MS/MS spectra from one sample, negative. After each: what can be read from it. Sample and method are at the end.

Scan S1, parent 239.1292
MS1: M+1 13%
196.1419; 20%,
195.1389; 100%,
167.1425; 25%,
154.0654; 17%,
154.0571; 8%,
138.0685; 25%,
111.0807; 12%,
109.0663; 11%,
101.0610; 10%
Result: C13H19O4-; most likely C13H20O4 as [M-H]-. No structure assigned. RT = 6.1 min.
Chance of each structure for C13H20O4 [M-H]-: CC(C)CC(=O)C1=C(O)C(CC(C)C)OC1=O 0.07; CC(C)(C)C(=O)C1(O)OC(=O)C=C1C(C)(C)C (in silico) 0.07; other 0.86
Fragment ions: 101.0610 C5H9O2-; 109.0663 C7H9O-; 111.0807 C7H11O-; 138.0685 C8H10O2-•; 195.1389 C12H19O2-

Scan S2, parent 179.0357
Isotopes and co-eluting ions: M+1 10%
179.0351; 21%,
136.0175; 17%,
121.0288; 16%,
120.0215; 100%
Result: C9H7O4-; most likely C9H8O4 as [M-H]-. No structure assigned. RT = 4.7 min.
Chance of each structure for C9H8O4 [M-H]-: 4-Hydroxyphenylpyruvate, O=C(O)C(=O)Cc1ccc(O)cc1 0.15; 3-hydroxy-6-methoxy-3H-2-benzofuran-1-one, COc1ccc2c(c1)C(=O)OC2O 0.08; other 0.77
Fragment ions: 120.0215 C7H4O2-•; 121.0288 C7H5O2-; 136.0175 C7H4O3-•; 179.0351 C9H7O4- precursor

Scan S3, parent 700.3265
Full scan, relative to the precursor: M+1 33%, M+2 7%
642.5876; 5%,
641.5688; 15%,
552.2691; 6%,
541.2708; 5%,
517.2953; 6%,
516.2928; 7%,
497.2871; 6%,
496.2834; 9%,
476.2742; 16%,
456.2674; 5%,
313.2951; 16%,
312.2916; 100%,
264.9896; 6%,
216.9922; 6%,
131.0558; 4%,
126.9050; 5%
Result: Ion C34H44F2N7O7-; neutral C34H45F2N7O7, RDBE 15; structure open. RT = 9.3 min.
Fragment ions: 216.9922 C3H3F2N2O7-; 312.2916 C19H38NO2-; 476.2742 C26H36F2N3O3-

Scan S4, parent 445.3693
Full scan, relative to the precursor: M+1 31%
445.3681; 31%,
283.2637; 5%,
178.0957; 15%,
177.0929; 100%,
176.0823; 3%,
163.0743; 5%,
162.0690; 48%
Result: Composition C29H49O3-; not identified further. RT = 10.2 min.
Fragment ions: 162.0690 C10H10O2-•; 177.0929 C11H13O2-; 283.2637 C18H35O2-; 445.3681 C29H49O3- precursor

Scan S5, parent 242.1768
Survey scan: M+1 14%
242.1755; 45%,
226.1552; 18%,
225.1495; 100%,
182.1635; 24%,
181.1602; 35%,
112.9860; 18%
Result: C13H24NO3-; most likely C13H25NO3 as [M-H]-. No structure assigned. Class: Fatty Acyls. RT = 9.6 min.
Chance of each structure for C13H25NO3 [M-H]-: 13-amino-13-oxotridecanoic acid, NC(=O)CCCCCCCCCCCC(=O)O (in silico) 0.18; other 0.82
Fragment ions: 181.1602 C12H21O-; 225.1495 C13H21O3-; 242.1755 C13H24NO3- precursor

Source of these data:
Source: Asparagopsis taxiformis
Instrument: Bruker timsTOF
This injection: time: Winter; material: gametophyte thalli; sampling year: 2023; site: Bat galim; sample source: sample
Title: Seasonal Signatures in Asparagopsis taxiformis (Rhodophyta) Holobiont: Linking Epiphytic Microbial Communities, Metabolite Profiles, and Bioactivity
